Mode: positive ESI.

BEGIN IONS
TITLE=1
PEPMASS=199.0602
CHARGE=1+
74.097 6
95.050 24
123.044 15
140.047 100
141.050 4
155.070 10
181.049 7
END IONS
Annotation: Syringic acid, C9H10O5, [M+H]+, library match (level 2). SMILES COc1cc(C(=O)O)cc(OC)c1O. Compound class: Benzenoids > Benzene and substituted derivatives. Retention 1.6 min.
Peak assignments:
m/z 95.050 C6H7O+
m/z 123.044 C7H7O2+
m/z 140.047 C7H8O3+•
m/z 155.070 C8H11O3+
m/z 181.049 C9H9O4+

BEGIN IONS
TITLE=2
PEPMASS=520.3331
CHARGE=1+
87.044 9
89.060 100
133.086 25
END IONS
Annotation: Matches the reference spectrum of undecaethylene glycol. Formula C22H46O12, ion [M+NH4]+, structure O(CCO)CCOCCOCCOCCOCCOCCOCCOCCOCCOCCO. (Organooxygen compounds). Retention 1.9 min.
Peak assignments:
m/z 87.044 C4H7O2+
m/z 89.060 C4H9O2+ from *CCOCCO
m/z 133.086 C6H13O3+ from *CCOCCOCCO

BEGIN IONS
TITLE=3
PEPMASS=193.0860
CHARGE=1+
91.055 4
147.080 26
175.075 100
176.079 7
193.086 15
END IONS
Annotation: Neutral formula C11H12O3 ([M+H]+); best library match 5-Methylmellein, SMILES Cc1ccc(O)c2c1CC(C)OC2=O. (Organoheterocyclic compounds > Benzopyrans). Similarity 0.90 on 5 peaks. Retention 2.6 min.
Peak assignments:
m/z 91.055 C7H7+ benzyl/tropylium
m/z 147.080 C10H11O+
m/z 175.075 C11H11O2+
m/z 193.086 precursor

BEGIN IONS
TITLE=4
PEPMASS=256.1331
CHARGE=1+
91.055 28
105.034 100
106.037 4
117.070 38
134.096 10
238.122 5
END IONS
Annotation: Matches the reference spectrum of N-Benzoyl-L-phenylalaninol. Formula C16H17NO2, ion [M+H]+, structure O=C(NC(CO)Cc1ccccc1)c1ccccc1. Belongs to Benzenoids > Benzene and substituted derivatives. Retention 3.2 min.
Peak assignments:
m/z 91.055 C7H7+ benzyl/tropylium
m/z 105.034 C7H5O+ benzoyl
m/z 117.070 C9H9+
m/z 134.096 C9H12N+
m/z 238.122 C16H16NO+

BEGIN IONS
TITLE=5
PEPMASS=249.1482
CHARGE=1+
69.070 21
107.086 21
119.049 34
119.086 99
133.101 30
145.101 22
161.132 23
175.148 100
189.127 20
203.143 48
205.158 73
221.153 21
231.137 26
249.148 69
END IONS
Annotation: Tentative: Terrecyclic Acid (C15H20O3, [M+H]+), C=C1C(=O)CC2C3CCC(C(=O)O)C12CC3(C)C, or a close isomer. The isomer Eremofortin B (C=C(C)C1CC2(C)C(=CC1=O)C1OC1C(O)C2C) fits about as well. Compound class: Lipids and lipid-like molecules > Prenol lipids. Retention 3.4 min.
Peak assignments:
m/z 107.086 C8H11+
m/z 119.086 C9H11+
m/z 133.101 C10H13+
m/z 145.101 C11H13+
m/z 161.132 C12H17+
m/z 175.148 C13H19+
m/z 189.127 C13H17O+
m/z 203.143 C14H19O+
m/z 249.148 precursor

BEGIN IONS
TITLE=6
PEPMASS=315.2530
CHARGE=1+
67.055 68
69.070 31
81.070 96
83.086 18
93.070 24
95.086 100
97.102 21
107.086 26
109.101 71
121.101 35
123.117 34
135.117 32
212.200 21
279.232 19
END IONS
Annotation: C18H34O4, seen as [M+H]+: FA 18:1;O2. Belongs to fatty acid. Retention 3.5 min.
Peak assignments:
m/z 67.055 C5H7+
m/z 69.070 C5H9+
m/z 81.070 C6H9+
m/z 83.086 C6H11+
m/z 93.070 C7H9+
m/z 95.086 C7H11+
m/z 97.102 C7H13+
m/z 107.086 C8H11+
m/z 109.101 C8H13+
m/z 123.117 C9H15+
m/z 279.232 C18H31O2+

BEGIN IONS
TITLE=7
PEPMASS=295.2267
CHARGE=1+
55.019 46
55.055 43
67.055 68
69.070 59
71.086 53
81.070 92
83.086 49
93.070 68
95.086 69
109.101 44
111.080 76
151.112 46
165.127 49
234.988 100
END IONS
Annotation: C18H31O3+ fits the precursor and fragments; [M+H]+ of C18H30O3. Structure not assigned. Retention 3.5 min.
Peak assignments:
m/z 55.019 C3H3O+
m/z 55.055 C4H7+
m/z 67.055 C5H7+
m/z 69.070 C5H9+
m/z 71.086 C5H11+
m/z 81.070 C6H9+
m/z 83.086 C6H11+
m/z 93.070 C7H9+
m/z 95.086 C7H11+
m/z 109.101 C8H13+
m/z 111.080 C7H11O+
m/z 151.112 C10H15O+
m/z 165.127 C11H17O+

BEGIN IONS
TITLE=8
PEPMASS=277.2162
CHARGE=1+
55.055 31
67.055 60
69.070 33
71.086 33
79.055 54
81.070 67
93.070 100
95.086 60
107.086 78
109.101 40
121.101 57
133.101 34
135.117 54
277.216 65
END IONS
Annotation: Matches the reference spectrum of FA 18:4: C18H28O2, ion [M+H]+. Double-bond position and branching are not determined. Compound class: fatty acid. Retention 3.6 min.
Peak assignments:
m/z 55.055 C4H7+
m/z 67.055 C5H7+
m/z 69.070 C5H9+
m/z 71.086 C5H11+
m/z 79.055 C6H7+
m/z 81.070 C6H9+
m/z 93.070 C7H9+
m/z 95.086 C7H11+
m/z 107.086 C8H11+
m/z 109.101 C8H13+
m/z 133.101 C10H13+
m/z 277.216 precursor

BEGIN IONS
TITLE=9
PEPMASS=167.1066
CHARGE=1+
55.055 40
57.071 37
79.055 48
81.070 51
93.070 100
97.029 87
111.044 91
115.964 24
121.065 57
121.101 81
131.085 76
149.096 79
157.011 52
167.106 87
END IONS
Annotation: Level 3: C10H14O2 | [M+H]+ | 4-tert-Butylcatechol or isomer | CC(C)(C)c1ccc(O)c(O)c1 The spectrum does not separate it from 6-Pentyl-2H-pyran-2-one (CCCCCc1cccc(=O)o1). (Benzenoids > Benzene and substituted derivatives). Retention 3.7 min.
Peak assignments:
m/z 55.055 C4H7+
m/z 79.055 C6H7+
m/z 81.070 C6H9+
m/z 93.070 C7H9+
m/z 97.029 C5H5O2+
m/z 111.044 C6H7O2+
m/z 121.065 C8H9O+
m/z 131.085 C10H11+
m/z 149.096 C10H13O+
m/z 167.106 precursor

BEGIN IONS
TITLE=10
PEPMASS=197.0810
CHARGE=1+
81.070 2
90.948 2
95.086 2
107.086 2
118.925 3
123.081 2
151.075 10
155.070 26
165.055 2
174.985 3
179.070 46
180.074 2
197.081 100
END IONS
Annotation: [M+H]+ of C10H12O4. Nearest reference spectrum Xanthoxylin, COc1cc(O)c(C(C)=O)c(OC)c1; the fit is partial, so an isomer is as likely. Belongs to Organic oxygen compounds / Organooxygen compounds. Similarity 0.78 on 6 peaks. Retention 3.7 min.
Peak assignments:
m/z 123.081 C8H11O+
m/z 151.075 C9H11O2+
m/z 155.070 C8H11O3+
m/z 179.070 C10H11O3+
m/z 197.081 precursor

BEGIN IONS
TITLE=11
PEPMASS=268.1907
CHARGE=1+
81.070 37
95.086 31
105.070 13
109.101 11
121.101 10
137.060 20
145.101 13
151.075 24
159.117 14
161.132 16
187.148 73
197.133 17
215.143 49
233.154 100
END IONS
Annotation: Level 3: C15H22O3 | [M+NH4]+ | C=CC(C)(O)CCC=C(C)C1CC=C(C)C(=O)O1 or isomer. Class: Lipids and lipid-like molecules / Prenol lipids. Retention 3.8 min.
Peak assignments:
m/z 81.070 C6H9+
m/z 95.086 C7H11+
m/z 105.070 C8H9+
m/z 109.101 C8H13+
m/z 137.060 C8H9O2+
m/z 145.101 C11H13+
m/z 151.075 C9H11O2+
m/z 159.117 C12H15+
m/z 161.132 C12H17+
m/z 187.148 C14H19+
m/z 197.133 C15H17+
m/z 215.143 C15H19O+
m/z 233.154 C15H21O2+

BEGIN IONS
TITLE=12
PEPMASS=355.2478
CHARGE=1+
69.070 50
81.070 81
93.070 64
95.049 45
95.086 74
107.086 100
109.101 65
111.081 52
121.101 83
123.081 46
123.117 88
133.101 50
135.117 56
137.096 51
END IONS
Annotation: [M+H]+ of C20H34O5; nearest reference CC1CCC2(CO)C(C(=O)O)=CCCC2C1(C)CCC(CO)CCO, or a close isomer. Belongs to Prenol lipids. Retention 3.9 min.
Peak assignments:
m/z 69.070 C5H9+
m/z 81.070 C6H9+
m/z 93.070 C7H9+
m/z 95.086 C7H11+
m/z 107.086 C8H11+
m/z 109.101 C8H13+
m/z 111.081 C7H11O+
m/z 123.117 C9H15+
m/z 133.101 C10H13+

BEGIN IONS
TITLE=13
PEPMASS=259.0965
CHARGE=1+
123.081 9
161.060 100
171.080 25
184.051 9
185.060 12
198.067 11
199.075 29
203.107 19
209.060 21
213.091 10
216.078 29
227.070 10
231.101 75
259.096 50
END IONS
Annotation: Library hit: Yangonin; C15H14O4; [M+H]+; COc1ccc(C=Cc2cc(OC)cc(=O)o2)cc1. Class: Phenylpropanoids and polyketides > Kavalactones. Retention 4.1 min.
Peak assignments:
m/z 161.060 C10H9O2+
m/z 171.080 C12H11O+
m/z 185.060 C12H9O2+
m/z 198.067 C13H10O2+•
m/z 199.075 C13H11O2+
m/z 203.107 C13H15O2+
m/z 209.060 C14H9O2+
m/z 213.091 C14H13O2+
m/z 216.078 C13H12O3+•
m/z 227.070 C14H11O3+
m/z 231.101 C14H15O3+
m/z 259.096 precursor

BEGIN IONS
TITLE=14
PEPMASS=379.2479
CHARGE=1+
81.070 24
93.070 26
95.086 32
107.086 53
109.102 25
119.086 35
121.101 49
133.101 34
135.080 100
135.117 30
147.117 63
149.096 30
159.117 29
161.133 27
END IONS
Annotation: Tentative: 5-[5-(acetyloxymethyl)-1,2,4a-trimethyl-7-oxo-3,4,8,8a-tetrahydro-2H-naphthalen-1-yl]-3-methylpentanoic acid (C22H34O5, [M+H]+), CC(=O)OCC1=CC(=O)CC2C1(C)CCC(C)C2(C)CCC(C)CC(=O)O, or a close isomer. (Lipids and lipid-like molecules / Prenol lipids). Retention 4.6 min.
Peak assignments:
m/z 81.070 C6H9+
m/z 93.070 C7H9+
m/z 95.086 C7H11+
m/z 107.086 C8H11+
m/z 109.102 C8H13+
m/z 119.086 C9H11+
m/z 133.101 C10H13+
m/z 135.080 C9H11O+
m/z 147.117 C11H15+
m/z 149.096 C10H13O+
m/z 159.117 C12H15+
m/z 161.133 C12H17+

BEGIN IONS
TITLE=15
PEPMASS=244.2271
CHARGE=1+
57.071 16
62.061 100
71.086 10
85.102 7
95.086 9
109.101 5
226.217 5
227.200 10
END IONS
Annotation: Level 2: N-lauroylethanolamine | C14H29NO2 | [M+H]+ | CCCCCCCCCCCC(=O)NCCO Branching and double-bond position are not determined by this spectrum. (Organic nitrogen compounds > Organonitrogen compounds). Retention 5.1 min.
Peak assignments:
m/z 57.071 C4H9+
m/z 62.061 C2H8NO+
m/z 71.086 C5H11+
m/z 95.086 C7H11+
m/z 109.101 C8H13+
m/z 226.217 C14H28NO+
m/z 227.200 C14H27O2+

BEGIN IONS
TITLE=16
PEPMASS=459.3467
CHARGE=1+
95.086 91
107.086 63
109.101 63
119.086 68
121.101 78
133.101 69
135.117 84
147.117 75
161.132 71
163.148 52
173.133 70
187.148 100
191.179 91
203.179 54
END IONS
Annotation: [M+H]+ of Platanic acid (C29H46O4); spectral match. C(=O)(O)C12CCC(C(C)=O)C1C1CCC3C4(C)CCC(O)C(C)(C)C4CCC3(C)C1(C)CC2. Compound class: Steroids and steroid derivatives. Retention 5.2 min.
Peak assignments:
m/z 95.086 C7H11+
m/z 107.086 C8H11+
m/z 109.101 C8H13+
m/z 119.086 C9H11+
m/z 133.101 C10H13+
m/z 147.117 C11H15+
m/z 161.132 C12H17+
m/z 163.148 C12H19+
m/z 173.133 C13H17+
m/z 187.148 C14H19+
m/z 191.179 C14H23+
m/z 203.179 C15H23+

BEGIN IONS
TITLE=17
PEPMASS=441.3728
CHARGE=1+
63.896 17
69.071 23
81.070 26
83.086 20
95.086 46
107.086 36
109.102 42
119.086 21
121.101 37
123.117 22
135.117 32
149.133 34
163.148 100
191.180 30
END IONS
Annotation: [M+H]+ of C30H48O2. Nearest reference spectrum 22-Hydoxy-2-hopen-1-one, C12CCC3(C)C(CCC4C5(C)CCC(C(C)(C)O)C5CCC43C)C1(C)C(=O)C=CC2(C)C; the fit is partial, so an isomer is as likely. Retention 5.2 min.
Peak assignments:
m/z 69.071 C5H9+
m/z 81.070 C6H9+
m/z 83.086 C6H11+
m/z 95.086 C7H11+
m/z 107.086 C8H11+
m/z 109.102 C8H13+
m/z 119.086 C9H11+
m/z 123.117 C9H15+
m/z 149.133 C11H17+
m/z 163.148 C12H19+
m/z 191.180 C14H23+

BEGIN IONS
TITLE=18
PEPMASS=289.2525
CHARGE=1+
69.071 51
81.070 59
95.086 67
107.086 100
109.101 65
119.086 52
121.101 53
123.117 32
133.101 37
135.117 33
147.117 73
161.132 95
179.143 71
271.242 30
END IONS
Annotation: [M+H-H2O]+ of FA 20:3, C20H34O2; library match, given at the level the spectrum supports. Compound class: fatty acid. Retention 5.3 min.
Peak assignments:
m/z 69.071 C5H9+
m/z 81.070 C6H9+
m/z 95.086 C7H11+
m/z 107.086 C8H11+
m/z 109.101 C8H13+
m/z 119.086 C9H11+
m/z 123.117 C9H15+
m/z 133.101 C10H13+
m/z 147.117 C11H15+
m/z 161.132 C12H17+
m/z 271.242 C20H31+

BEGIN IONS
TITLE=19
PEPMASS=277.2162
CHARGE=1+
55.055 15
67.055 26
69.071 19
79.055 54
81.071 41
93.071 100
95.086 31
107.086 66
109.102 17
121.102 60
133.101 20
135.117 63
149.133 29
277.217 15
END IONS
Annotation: [M+H-H2O]+ of FA 18:3;O, C18H30O3; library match, given at the level the spectrum supports. (fatty acid). Retention 5.4 min.
Peak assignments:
m/z 55.055 C4H7+
m/z 67.055 C5H7+
m/z 69.071 C5H9+
m/z 79.055 C6H7+
m/z 81.071 C6H9+
m/z 93.071 C7H9+
m/z 95.086 C7H11+
m/z 107.086 C8H11+
m/z 109.102 C8H13+
m/z 133.101 C10H13+
m/z 149.133 C11H17+
m/z 277.217 precursor

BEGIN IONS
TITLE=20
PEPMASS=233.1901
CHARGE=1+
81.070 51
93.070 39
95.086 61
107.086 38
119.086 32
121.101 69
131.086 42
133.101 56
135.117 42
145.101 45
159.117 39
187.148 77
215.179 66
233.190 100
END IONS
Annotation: No confident match or formula. Retention 5.6 min.

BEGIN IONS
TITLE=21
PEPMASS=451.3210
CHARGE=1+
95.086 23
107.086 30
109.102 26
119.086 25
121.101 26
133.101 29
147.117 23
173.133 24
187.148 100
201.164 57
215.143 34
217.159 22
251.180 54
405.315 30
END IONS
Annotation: C30H42O3, [M+H]+: Dysolenticin B or an isomer (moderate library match). CC(C)=CC1C=C(C2CCC3(C)C4=CCC5C(C)(C)C(=O)CCC5(C)C4CCC23C)C(=O)O1. Belongs to Prenol lipids. Retention 5.6 min.
Peak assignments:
m/z 107.086 C8H11+
m/z 119.086 C9H11+
m/z 133.101 C10H13+
m/z 147.117 C11H15+
m/z 173.133 C13H17+
m/z 187.148 C14H19+
m/z 201.164 C15H21+
m/z 217.159 C15H21O+
m/z 405.315 C29H41O+

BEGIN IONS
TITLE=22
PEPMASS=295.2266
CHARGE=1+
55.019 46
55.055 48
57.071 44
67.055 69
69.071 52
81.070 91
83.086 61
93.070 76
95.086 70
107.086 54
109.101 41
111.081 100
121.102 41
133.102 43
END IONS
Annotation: Formula C18H30O3 ([M+H]+), rings plus double bonds: 4. No structure assigned. Retention 5.8 min.
Peak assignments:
m/z 55.019 C3H3O+
m/z 55.055 C4H7+
m/z 57.071 C4H9+
m/z 67.055 C5H7+
m/z 69.071 C5H9+
m/z 81.070 C6H9+
m/z 83.086 C6H11+
m/z 93.070 C7H9+
m/z 95.086 C7H11+
m/z 107.086 C8H11+
m/z 109.101 C8H13+
m/z 111.081 C7H11O+
m/z 133.102 C10H13+

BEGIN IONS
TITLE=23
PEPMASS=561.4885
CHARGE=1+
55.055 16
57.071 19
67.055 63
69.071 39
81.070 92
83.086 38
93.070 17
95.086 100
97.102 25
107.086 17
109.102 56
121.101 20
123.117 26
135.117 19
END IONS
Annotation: Tentative: FA 18:2 (C18H32O2, [2M+H]+). Belongs to fatty acid. Retention 6.1 min.
Peak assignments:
m/z 81.070 C6H9+
m/z 83.086 C6H11+
m/z 93.070 C7H9+
m/z 95.086 C7H11+
m/z 97.102 C7H13+
m/z 107.086 C8H11+
m/z 109.102 C8H13+
m/z 123.117 C9H15+

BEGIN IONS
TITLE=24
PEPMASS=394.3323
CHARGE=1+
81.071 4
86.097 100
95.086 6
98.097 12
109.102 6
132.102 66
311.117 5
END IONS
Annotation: FA 18:2 amide of leucine, C24H43NO3, [M+H]+ (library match). Compound class: N-acyl amide. Retention 6.1 min.
Peak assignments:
m/z 81.071 C6H9+
m/z 86.097 C5H12N+
m/z 95.086 C7H11+
m/z 109.102 C8H13+
m/z 132.102 C6H14NO2+

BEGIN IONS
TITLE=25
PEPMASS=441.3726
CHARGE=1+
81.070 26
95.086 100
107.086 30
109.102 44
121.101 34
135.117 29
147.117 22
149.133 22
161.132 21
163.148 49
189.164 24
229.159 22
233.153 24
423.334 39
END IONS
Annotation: [M+H]+ of C30H48O2. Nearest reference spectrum 22-Hydoxy-2-hopen-1-one, CC(C)(O)C1CCC2(C)C1CCC1(C)C2CCC2C3(C)C(=O)C=CC(C)(C)C3CCC21C; the fit is partial, so an isomer is as likely. Retention 6.3 min.
Peak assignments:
m/z 81.070 C6H9+
m/z 95.086 C7H11+
m/z 107.086 C8H11+
m/z 109.102 C8H13+
m/z 147.117 C11H15+
m/z 149.133 C11H17+
m/z 161.132 C12H17+
m/z 163.148 C12H19+
m/z 189.164 C14H21+

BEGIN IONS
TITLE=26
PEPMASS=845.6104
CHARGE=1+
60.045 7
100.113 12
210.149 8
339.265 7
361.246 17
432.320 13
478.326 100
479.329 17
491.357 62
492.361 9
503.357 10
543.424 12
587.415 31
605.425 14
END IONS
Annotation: Unassigned. Retention 6.5 min.

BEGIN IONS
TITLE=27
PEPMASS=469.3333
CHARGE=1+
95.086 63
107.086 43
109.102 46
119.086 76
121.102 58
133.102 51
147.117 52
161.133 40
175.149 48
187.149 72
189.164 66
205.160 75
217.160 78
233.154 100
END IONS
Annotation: Ion C30H45O4+; neutral C30H44O4, RDBE 9; structure open. Retention 6.8 min.
Peak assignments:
m/z 95.086 C7H11+
m/z 107.086 C8H11+
m/z 109.102 C8H13+
m/z 119.086 C9H11+
m/z 133.102 C10H13+
m/z 147.117 C11H15+
m/z 161.133 C12H17+
m/z 175.149 C13H19+
m/z 187.149 C14H19+
m/z 189.164 C14H21+
m/z 205.160 C14H21O+
m/z 217.160 C15H21O+
m/z 233.154 C15H21O2+

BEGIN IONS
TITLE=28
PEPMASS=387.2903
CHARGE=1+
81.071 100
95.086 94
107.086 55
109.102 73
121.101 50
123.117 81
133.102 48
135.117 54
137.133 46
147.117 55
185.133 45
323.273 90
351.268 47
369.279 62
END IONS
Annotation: C25H38O3, [M+H]+: 9-acetyl-17-hydroxy-10,14-dimethyl-20-oxahexacyclo[11.9.0.0<2,10>.0<4,9>.0<14, 19>.0<19,21>]docosane or an isomer (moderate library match). CC(=O)C12CCCCC1CC1C3CC4OC45CC(O)CCC5(C)C3CCC12C. Belongs to Steroids and steroid derivatives. Retention 6.9 min.
Peak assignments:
m/z 81.071 C6H9+
m/z 95.086 C7H11+
m/z 107.086 C8H11+
m/z 109.102 C8H13+
m/z 133.102 C10H13+
m/z 147.117 C11H15+
m/z 185.133 C14H17+
m/z 351.268 C25H35O+
m/z 369.279 C25H37O2+

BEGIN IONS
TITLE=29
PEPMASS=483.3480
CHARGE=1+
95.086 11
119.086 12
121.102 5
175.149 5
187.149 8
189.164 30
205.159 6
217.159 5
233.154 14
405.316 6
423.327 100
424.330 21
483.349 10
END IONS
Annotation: [M+H]+ of C31H46O4; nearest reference COC(=O)C1(C)CCC2(C)CCC3(C)C(=CC(=O)C4C5(C)CCC(=O)C(C)(C)C5CCC43C)C2C1, or a close isomer. The spectrum does not separate it from COC(=O)C1(C)CCC2(C)CCC3(C)C(=C2C1)CC(=O)C1C2(C)CCC(=O)C(C)(C)C2CCC13C. Belongs to Prenol lipids. Retention 7.2 min.
Peak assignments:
m/z 95.086 C7H11+
m/z 119.086 C9H11+
m/z 175.149 C13H19+
m/z 187.149 C14H19+
m/z 189.164 C14H21+
m/z 205.159 C14H21O+
m/z 217.159 C15H21O+
m/z 233.154 C15H21O2+
m/z 405.316 C29H41O+
m/z 423.327 C29H43O2+
m/z 483.349 precursor

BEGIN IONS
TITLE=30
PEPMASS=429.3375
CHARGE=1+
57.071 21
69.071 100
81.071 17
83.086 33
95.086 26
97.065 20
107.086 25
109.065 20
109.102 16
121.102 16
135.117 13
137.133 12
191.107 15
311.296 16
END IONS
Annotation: [M+H]+ of C28H44O3. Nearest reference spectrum Ergosterol peroxide, CC(C)C(C)C=CC(C)C1CCC2C1(C)CCC1C23C=CC2(CC(O)CCC12C)OO3; the fit is partial, so an isomer is as likely. Class: Lipids and lipid-like molecules > Steroids and steroid derivatives. Retention 7.6 min.
Peak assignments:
m/z 57.071 C4H9+
m/z 69.071 C5H9+
m/z 81.071 C6H9+
m/z 83.086 C6H11+
m/z 95.086 C7H11+
m/z 97.065 C6H9O+
m/z 107.086 C8H11+
m/z 109.102 C8H13+
m/z 191.107 C12H15O2+
m/z 311.296 C20H39O2+

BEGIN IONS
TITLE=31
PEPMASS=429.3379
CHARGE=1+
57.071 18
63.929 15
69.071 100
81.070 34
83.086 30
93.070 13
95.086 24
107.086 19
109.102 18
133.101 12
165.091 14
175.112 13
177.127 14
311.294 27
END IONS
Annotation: [M+H]+ of Ergosterol peroxide (C28H44O3); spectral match. CC(C)C(C)C=CC(C)C1CCC2C1(C)CCC1C23C=CC2(CC(O)CCC12C)OO3. Class: Steroids and steroid derivatives. Retention 8.2 min.
Peak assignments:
m/z 57.071 C4H9+
m/z 69.071 C5H9+
m/z 81.070 C6H9+
m/z 83.086 C6H11+
m/z 93.070 C7H9+
m/z 95.086 C7H11+
m/z 107.086 C8H11+
m/z 109.102 C8H13+
m/z 133.101 C10H13+
m/z 175.112 C12H15O+
m/z 311.294 C20H39O2+

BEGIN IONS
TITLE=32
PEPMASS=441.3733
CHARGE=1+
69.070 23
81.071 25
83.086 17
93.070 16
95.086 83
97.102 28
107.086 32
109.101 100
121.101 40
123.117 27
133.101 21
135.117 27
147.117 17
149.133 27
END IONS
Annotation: Formula C30H52O4, ion [M+H-2H2O]+. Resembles Protopanaxatriol (CC(C)=CCCC(C)(O)C1CCC2(C)C1C(O)CC1C3(C)CCC(O)C(C)(C)C3C(O)CC12C) but not peak for peak; possibly an isomer. (Lipids and lipid-like molecules > Prenol lipids). Retention 9.0 min.
Peak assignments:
m/z 69.070 C5H9+
m/z 81.071 C6H9+
m/z 83.086 C6H11+
m/z 93.070 C7H9+
m/z 95.086 C7H11+
m/z 107.086 C8H11+
m/z 109.101 C8H13+
m/z 123.117 C9H15+
m/z 133.101 C10H13+
m/z 147.117 C11H15+
m/z 149.133 C11H17+

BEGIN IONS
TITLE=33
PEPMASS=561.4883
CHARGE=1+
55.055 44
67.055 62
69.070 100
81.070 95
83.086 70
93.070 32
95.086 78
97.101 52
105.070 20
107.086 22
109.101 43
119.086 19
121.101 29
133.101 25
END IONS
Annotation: The ion is best explained as C36H65O4+. Retention 9.1 min.
Peak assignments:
m/z 55.055 C4H7+
m/z 67.055 C5H7+
m/z 69.070 C5H9+
m/z 81.070 C6H9+
m/z 83.086 C6H11+
m/z 93.070 C7H9+
m/z 95.086 C7H11+
m/z 97.101 C7H13+
m/z 105.070 C8H9+
m/z 107.086 C8H11+
m/z 109.101 C8H13+
m/z 119.086 C9H11+
m/z 133.101 C10H13+

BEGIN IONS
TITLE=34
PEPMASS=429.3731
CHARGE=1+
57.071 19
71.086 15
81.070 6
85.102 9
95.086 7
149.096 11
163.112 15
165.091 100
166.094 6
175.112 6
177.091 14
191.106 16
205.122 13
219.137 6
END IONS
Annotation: Unknown. Retention 9.5 min.

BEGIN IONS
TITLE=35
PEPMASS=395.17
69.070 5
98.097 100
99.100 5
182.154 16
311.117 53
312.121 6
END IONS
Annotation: Unassigned. Retention 10.6 min.

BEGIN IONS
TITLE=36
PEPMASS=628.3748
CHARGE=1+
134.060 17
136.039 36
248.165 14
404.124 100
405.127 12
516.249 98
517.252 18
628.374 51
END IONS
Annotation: Level 2: Bemotrizinol | C38H49N3O5 | [M+H]+ | CCCCC(CC)COc1ccc(-c2nc(-c3ccc(OC)cc3)nc(-c3ccc(OCC(CC)CCCC)cc3O)n2)c(O)c1. Belongs to Benzenoids / Phenol ethers. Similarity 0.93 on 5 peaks. Retention 10.7 min.
Peak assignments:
m/z 134.060 C8H8NO+
m/z 136.039 C7H6NO2+
m/z 248.165 C15H22NO2+
m/z 404.124 C22H18N3O5+
m/z 516.249 C30H34N3O5+
m/z 628.374 precursor

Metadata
Sample origin: Euphorbiaceae
MS platform: Q-Exactive Plus
Study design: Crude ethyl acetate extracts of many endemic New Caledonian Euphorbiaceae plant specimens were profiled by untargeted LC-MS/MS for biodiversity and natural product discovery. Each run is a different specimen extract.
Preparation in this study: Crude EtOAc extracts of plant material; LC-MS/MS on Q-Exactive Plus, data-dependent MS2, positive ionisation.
Material: plant crude extract
Method: Q-Exactive Plus, ddMS2, positive mode
Extract: ethyl acetate
Setting: New Caledonia
Title: New Caledonian Euphorbiaceae part2
